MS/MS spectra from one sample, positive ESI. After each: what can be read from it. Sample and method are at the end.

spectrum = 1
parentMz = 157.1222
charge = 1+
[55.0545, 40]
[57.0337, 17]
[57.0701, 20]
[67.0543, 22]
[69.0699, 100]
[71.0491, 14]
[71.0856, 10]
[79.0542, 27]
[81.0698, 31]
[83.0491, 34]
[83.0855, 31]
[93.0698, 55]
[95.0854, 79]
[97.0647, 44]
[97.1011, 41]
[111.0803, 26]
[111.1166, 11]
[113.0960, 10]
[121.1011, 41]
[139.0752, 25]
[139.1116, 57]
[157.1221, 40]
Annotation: Ion C9H17O2+, likely [M+H]+ of C9H16O2; structure open. Likely class: Lactones. tR 0.1 min.
Structure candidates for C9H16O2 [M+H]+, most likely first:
5% Hept-trans-2-en-1-yl acetate, CCCCC=CCOC(C)=O
5% hex-2-en-1-yl propanoate, CCCC=CCOC(=O)CC
4% Delta-nonalactone, CCCCC1CCCC(=O)O1
3% Allyl hexanoate, C=CCOC(=O)CCCCC
83% none of these
Annotated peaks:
55.0545 C4H7+
57.0337 C3H5O+
57.0701 C4H9+
67.0543 C5H7+
69.0699 C5H9+
71.0491 C4H7O+
71.0856 C5H11+
79.0542 C6H7+
81.0698 C6H9+
83.0491 C5H7O+
83.0855 C6H11+
93.0698 C7H9+
95.0854 C7H11+
97.0647 C6H9O+
97.1011 C7H13+
111.0803 C7H11O+
111.1166 C8H15+
113.0960 C7H13O+
121.1011 C9H13+
139.1116 C9H15O+
157.1221 C9H17O2+ precursor

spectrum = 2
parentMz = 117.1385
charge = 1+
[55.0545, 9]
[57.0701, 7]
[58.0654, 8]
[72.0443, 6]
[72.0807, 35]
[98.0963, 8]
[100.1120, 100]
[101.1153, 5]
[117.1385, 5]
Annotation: Ion C6H17N2+, likely [M+H]+ of C6H16N2; structure open. tR 0.3 min.
Annotated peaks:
55.0545 C4H7+
57.0701 C4H9+
58.0654 C3H8N+
72.0807 C4H10N+
100.1120 C6H14N+
117.1385 C6H17N2+ precursor

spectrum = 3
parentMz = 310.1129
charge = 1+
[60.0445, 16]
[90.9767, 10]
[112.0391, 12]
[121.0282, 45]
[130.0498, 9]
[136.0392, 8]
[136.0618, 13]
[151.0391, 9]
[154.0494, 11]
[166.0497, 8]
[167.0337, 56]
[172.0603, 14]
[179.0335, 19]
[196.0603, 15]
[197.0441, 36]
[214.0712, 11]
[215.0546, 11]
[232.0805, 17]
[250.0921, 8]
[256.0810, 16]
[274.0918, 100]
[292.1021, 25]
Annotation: [M+H]+ of N-acetylneuraminate (C11H19NO9); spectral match. O1C(C(O)C(O)CO)C(NC(C)=O)C(O)CC1(O)C(=O)O Alternative with the same formula: Aceneuramic acid (CC(=O)NC(C(O)CC(=O)C(=O)O)C(O)C(O)C(O)CO). tR 0.3 min.
Annotated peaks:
60.0445 C2H6NO+
112.0391 C5H6NO2+
121.0282 C7H5O2+
130.0498 C5H8NO3+
136.0392 C7H6NO2+
151.0391 C8H7O3+
154.0494 C7H8NO3+
166.0497 C8H8NO3+
167.0337 C8H7O4+
172.0603 C7H10NO4+
179.0335 C9H7O4+
196.0603 C9H10NO4+
197.0441 C9H9O5+
214.0712 C9H12NO5+
215.0546 C9H11O6+
232.0805 C9H14NO6+
250.0921 C9H16NO7+
256.0810 C11H14NO6+
274.0918 C11H16NO7+
292.1021 C11H18NO8+

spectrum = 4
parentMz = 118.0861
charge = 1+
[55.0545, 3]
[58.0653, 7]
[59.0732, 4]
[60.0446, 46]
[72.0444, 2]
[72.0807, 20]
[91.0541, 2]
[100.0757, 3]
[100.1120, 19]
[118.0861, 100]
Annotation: Ion formula C5H12NO2+; adduct and structure open. tR 0.3 min.
Annotated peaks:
55.0545 C4H7+
58.0653 C3H8N+
60.0446 C2H6NO+
72.0444 C3H6NO+
72.0807 C4H10N+
100.0757 C5H10NO+
118.0861 C5H12NO2+ precursor

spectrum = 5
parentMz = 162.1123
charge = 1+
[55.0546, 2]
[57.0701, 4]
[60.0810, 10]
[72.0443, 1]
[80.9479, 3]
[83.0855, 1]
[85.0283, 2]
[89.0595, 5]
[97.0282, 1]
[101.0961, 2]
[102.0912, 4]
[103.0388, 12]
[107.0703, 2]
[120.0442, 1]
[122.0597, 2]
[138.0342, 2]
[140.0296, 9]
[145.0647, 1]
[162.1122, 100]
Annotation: Ion formula C7H16NO3+; adduct and structure open. tR 0.4 min.
Annotated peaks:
55.0546 C4H7+
57.0701 C4H9+
60.0810 C3H10N+
72.0443 C3H6NO+
83.0855 C6H11+
85.0283 C4H5O2+
89.0595 C4H9O2+
101.0961 C6H13O+
102.0912 C5H12NO+
103.0388 C4H7O3+
107.0703 C4H11O3+
162.1122 C7H16NO3+ precursor

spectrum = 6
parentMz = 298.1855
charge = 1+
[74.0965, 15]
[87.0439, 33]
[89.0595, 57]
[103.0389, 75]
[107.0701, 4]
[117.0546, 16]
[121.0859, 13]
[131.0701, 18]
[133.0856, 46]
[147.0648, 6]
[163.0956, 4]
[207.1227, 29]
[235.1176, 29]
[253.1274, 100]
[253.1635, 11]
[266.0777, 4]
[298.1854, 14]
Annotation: Ion C12H28NO7+, likely [M+NH4]+ of C12H24O7; structure open. Likely class: Carboxylic acids and derivatives. tR 0.4 min.
Structure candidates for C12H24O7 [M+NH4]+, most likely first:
48% CCOC(=O)COCCOCCOCCOCCO
52% none of these
Annotated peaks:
87.0439 C4H7O2+
89.0595 C4H9O2+
103.0389 C4H7O3+
107.0701 C4H11O3+
117.0546 C5H9O3+
121.0859 C5H13O3+
131.0701 C6H11O3+
133.0856 C6H13O3+
147.0648 C6H11O4+
163.0956 C7H15O4+
207.1227 C9H19O5+
235.1176 C10H19O6+
253.1274 C10H21O7+
253.1635 C11H25O6+
298.1854 C12H28NO7+ precursor

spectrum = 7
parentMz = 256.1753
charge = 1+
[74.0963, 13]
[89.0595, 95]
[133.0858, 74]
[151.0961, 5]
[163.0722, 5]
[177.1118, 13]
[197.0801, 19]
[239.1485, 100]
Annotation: pentaethylene glycol, OCCOCCOCCOCCOCCO; C10H22O6, [M+NH4]+. No standard was run. Likely class: Organooxygen compounds. tR 0.4 min.
Structure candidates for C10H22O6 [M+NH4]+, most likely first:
90% pentaethylene glycol, OCCOCCOCCOCCOCCO
10% none of these
Annotated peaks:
89.0595 C4H9O2+ (*CCOCCO)
133.0858 C6H13O3+ (*CCOCCOCCO)
151.0961 C6H15O4+ (*OCCOCCOCCO)
177.1118 C8H17O4+ (*CCOCCOCCOCCO)
239.1485 C10H23O6+

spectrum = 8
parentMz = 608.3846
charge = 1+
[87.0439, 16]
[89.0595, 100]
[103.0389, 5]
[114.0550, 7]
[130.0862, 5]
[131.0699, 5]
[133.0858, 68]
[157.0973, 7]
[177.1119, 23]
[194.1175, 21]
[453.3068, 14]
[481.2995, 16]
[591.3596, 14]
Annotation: Ion formula C26H58NO14+; adduct and structure open. Likely class: Organooxygen compounds. tR 0.4 min.
Annotated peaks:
87.0439 C4H7O2+
89.0595 C4H9O2+
103.0389 C4H7O3+
131.0699 C6H11O3+
133.0858 C6H13O3+
177.1119 C8H17O4+
194.1175 C11H16NO2+
481.2995 C23H45O10+
591.3596 C26H55O14+

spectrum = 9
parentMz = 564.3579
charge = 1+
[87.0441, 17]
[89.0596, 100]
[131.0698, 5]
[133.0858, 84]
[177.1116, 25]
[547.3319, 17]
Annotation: C24H50O13, seen as [M+NH4]+. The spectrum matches dodecaethylene glycol, OCCOCCOCCOCCOCCOCCOCCOCCOCCOCCOCCOCCO (MSI level 2). Compound class: Organooxygen compounds. tR 0.4 min.
Annotated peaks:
87.0441 C4H7O2+
89.0596 C4H9O2+ (*CCOCCO)
131.0698 C6H11O3+
133.0858 C6H13O3+ (*CCOCCOCCO)
177.1116 C8H17O4+ (*CCOCCOCCOCCO)
547.3319 C24H51O13+

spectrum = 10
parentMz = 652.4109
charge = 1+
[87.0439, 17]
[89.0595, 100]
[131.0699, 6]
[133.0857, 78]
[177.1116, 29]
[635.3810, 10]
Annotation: [M+NH4]+ of C28H58O15. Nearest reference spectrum HO-PEG14-OH, OCCOCCOCCOCCOCCOCCOCCOCCOCCOCCOCCOCCOCCOCCO; the fit is partial, so an isomer is as likely. tR 0.4 min.
Annotated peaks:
87.0439 C4H7O2+
89.0595 C4H9O2+
131.0699 C6H11O3+
133.0857 C6H13O3+
177.1116 C8H17O4+

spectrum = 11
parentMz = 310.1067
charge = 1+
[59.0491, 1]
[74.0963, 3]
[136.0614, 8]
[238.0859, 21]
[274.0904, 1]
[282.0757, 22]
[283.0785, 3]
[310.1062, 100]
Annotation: Ion formula C18H16NO4+; adduct and structure open. tR 0.4 min.
Structure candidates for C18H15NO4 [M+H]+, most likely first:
8% ethyl 4-(1,3-dioxo-4H-isoquinolin-2-yl)benzoate, CCOC(=O)c1ccc(N2C(=O)Cc3ccccc3C2=O)cc1
3% ethyl 2-(4-hydroxyphenyl)-4-oxoquinoline-1-carboxylate, CCOC(=O)n1c(-c2ccc(O)cc2)cc(=O)c2ccccc21
3% ethyl N-(2-oxo-3-phenylchromen-7-yl)carbamate, CCOC(=O)Nc1ccc2cc(-c3ccccc3)c(=O)oc2c1
86% none of these
Annotated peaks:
59.0491 C3H7O+
238.0859 C15H12NO2+
282.0757 C16H12NO4+
310.1062 C18H16NO4+ precursor

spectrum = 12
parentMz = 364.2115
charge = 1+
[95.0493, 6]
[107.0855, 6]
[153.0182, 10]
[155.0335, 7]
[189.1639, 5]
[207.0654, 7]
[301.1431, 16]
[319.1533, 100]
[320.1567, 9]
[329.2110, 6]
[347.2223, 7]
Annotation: Ion formula C20H30NO5+; adduct and structure open. tR 0.7 min.
Annotated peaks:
95.0493 C6H7O+
107.0855 C8H11+
153.0182 C7H5O4+
155.0335 C7H7O4+
189.1639 C14H21+
207.0654 C11H11O4+
301.1431 C18H21O4+
319.1533 C18H23O5+

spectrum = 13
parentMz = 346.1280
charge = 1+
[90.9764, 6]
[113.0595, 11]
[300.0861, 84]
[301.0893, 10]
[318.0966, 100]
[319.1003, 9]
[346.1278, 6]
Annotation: Ion C18H20NO6+, likely [M+H]+ of C18H19NO6; structure open. tR 0.7 min.
Annotated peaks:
113.0595 C6H9O2+
300.0861 C16H14NO5+
318.0966 C16H16NO6+
346.1278 C18H20NO6+ precursor

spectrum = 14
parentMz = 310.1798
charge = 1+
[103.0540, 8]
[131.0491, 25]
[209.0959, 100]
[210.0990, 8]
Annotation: Ion formula C20H24NO2+; adduct and structure open. tR 0.7 min.
Annotated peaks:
103.0540 C8H7+
131.0491 C9H7O+
209.0959 C15H13O+

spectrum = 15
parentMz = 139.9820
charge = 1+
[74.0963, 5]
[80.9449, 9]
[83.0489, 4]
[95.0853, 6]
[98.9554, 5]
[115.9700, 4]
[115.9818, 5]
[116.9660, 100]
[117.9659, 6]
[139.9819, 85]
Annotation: Unknown. tR 1.4 min.

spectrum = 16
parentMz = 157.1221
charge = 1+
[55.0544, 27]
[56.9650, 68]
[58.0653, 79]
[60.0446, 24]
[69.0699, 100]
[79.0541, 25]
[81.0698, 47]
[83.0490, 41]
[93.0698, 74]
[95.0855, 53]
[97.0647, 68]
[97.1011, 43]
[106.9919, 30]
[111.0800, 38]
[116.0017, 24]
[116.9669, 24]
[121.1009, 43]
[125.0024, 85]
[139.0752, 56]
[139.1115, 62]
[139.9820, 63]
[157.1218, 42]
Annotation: Ion C9H17O2+, likely [M+H]+ of C9H16O2; structure open. tR 1.6 min.
Annotated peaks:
55.0544 C4H7+
69.0699 C5H9+
79.0541 C6H7+
81.0698 C6H9+
83.0490 C5H7O+
93.0698 C7H9+
95.0855 C7H11+
97.0647 C6H9O+
97.1011 C7H13+
111.0800 C7H11O+
121.1009 C9H13+
139.1115 C9H15O+
157.1218 C9H17O2+ precursor

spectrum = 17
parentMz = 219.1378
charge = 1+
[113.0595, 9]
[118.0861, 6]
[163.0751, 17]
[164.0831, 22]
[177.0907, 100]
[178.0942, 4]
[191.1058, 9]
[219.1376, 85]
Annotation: Ion formula C14H19O2+; adduct and structure open. tR 3.4 min.
Structure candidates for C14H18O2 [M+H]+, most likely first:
24% 2,2,7,7-tetramethyl-3,6-dihydrofuro[3,2-g][1]benzofuran, CC1(C)Cc2ccc3c(c2O1)OC(C)(C)C3
17% 2,2-dimethyl-7-(2-methylprop-2-enoxy)-3H-1-benzofuran, C=C(C)COc1cccc2c1OC(C)(C)C2
59% none of these
Annotated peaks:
113.0595 C6H9O2+
163.0751 C10H11O2+
164.0831 C10H12O2+•
177.0907 C11H13O2+
191.1058 C12H15O2+
219.1376 C14H19O2+ precursor

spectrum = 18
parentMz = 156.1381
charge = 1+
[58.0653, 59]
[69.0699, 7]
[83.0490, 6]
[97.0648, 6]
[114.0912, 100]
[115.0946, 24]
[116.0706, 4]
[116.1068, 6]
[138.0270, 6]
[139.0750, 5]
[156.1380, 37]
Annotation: Ion formula C9H18NO+; adduct and structure open. Possibly formed in the source. tR 3.8 min.
Annotated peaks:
58.0653 C3H8N+
69.0699 C5H9+
83.0490 C5H7O+
97.0648 C6H9O+
114.0912 C6H12NO+
116.1068 C6H14NO+
156.1380 C9H18NO+ precursor

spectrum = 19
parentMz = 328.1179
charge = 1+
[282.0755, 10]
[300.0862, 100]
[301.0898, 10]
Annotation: Ion C18H18NO5+, likely [M+H]+ of C18H17NO5; structure open. tR 4.0 min.
Annotated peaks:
282.0755 C16H12NO4+
300.0862 C16H14NO5+

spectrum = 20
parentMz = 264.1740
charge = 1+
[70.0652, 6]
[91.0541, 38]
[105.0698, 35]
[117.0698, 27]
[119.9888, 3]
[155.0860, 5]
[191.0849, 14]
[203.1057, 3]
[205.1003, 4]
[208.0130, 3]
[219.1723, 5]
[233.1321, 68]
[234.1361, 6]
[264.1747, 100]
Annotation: Ion formula C19H22N+; adduct and structure open. Likely class: Dibenzocycloheptenes. tR 4.2 min.
Annotated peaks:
70.0652 C4H8N+
91.0541 C7H7+
105.0698 C8H9+
117.0698 C9H9+
155.0860 C12H11+
191.0849 C15H11+
205.1003 C16H13+
233.1321 C18H17+
264.1747 C19H22N+ precursor

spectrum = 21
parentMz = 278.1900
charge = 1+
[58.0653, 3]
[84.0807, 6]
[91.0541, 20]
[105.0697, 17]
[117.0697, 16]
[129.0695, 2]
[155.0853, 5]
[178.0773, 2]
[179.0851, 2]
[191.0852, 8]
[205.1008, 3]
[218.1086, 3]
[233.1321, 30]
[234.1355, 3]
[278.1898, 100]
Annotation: [M+H]+ of Amitriptyline (C20H23N); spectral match. CN(C)CCC=C1c2ccccc2CCc2ccccc21. tR 4.3 min.
Annotated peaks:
58.0653 C3H8N+ dimethyliminium
84.0807 C5H10N+
91.0541 C7H7+ benzyl/tropylium
105.0697 C8H9+
117.0697 C9H9+
129.0695 C10H9+
155.0853 C12H11+
179.0851 C14H11+
191.0852 C15H11+
205.1008 C16H13+ (*C=C1c2ccccc2CCc2ccccc21)
218.1086 C17H14+•
233.1321 C18H17+
278.1898 C20H24N+ precursor

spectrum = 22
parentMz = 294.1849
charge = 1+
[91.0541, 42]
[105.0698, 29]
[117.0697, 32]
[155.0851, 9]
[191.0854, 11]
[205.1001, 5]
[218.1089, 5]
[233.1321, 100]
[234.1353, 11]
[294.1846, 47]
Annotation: Ion formula C20H24NO+; adduct and structure open. Likely class: Dibenzocycloheptenes. tR 4.5 min.
Annotated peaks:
91.0541 C7H7+
105.0698 C8H9+
117.0697 C9H9+
155.0851 C12H11+
191.0854 C15H11+
205.1001 C16H13+
233.1321 C18H17+
294.1846 C20H24NO+ precursor

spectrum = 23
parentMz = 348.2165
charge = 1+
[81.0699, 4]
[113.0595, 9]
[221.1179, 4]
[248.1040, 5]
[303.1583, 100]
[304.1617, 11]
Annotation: Ion formula C20H30NO4+; adduct and structure open. tR 5.5 min.
Annotated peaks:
81.0699 C6H9+
113.0595 C6H9O2+
221.1179 C13H17O3+
303.1583 C18H23O4+

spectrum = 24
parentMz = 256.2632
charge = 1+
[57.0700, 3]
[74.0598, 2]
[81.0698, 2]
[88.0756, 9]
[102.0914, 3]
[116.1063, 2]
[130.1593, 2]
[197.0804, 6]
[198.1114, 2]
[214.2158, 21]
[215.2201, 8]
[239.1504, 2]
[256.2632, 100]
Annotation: Ion C16H34NO+, likely [M+H]+ of C16H33NO; structure open. tR 5.8 min.
Structure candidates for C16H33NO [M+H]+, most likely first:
24% N-propan-2-yltridecanamide, CCCCCCCCCCCCC(=O)NC(C)C
9% N-propyltridecanamide, CCCCCCCCCCCCC(=O)NCCC
4% 10-methyl-N-propan-2-yldodecanamide, CCC(C)CCCCCCCCC(=O)NC(C)C
3% 11-methyl-N-propan-2-yldodecanamide, CC(C)CCCCCCCCCC(=O)NC(C)C
60% none of these
Annotated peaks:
57.0700 C4H9+
74.0598 C3H8NO+
81.0698 C6H9+
88.0756 C4H10NO+
102.0914 C5H12NO+
116.1063 C6H14NO+
130.1593 C8H20N+
214.2158 C13H28NO+
256.2632 C16H34NO+ precursor

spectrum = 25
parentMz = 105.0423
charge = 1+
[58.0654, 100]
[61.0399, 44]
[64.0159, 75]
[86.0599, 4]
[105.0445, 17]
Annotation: Unassigned. tR 6.0 min.

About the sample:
Mass spectrometer: Q Exactive
Sample: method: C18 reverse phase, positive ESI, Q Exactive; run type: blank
Dataset: Chemical and Genetic Fungal Diversity
MassIVE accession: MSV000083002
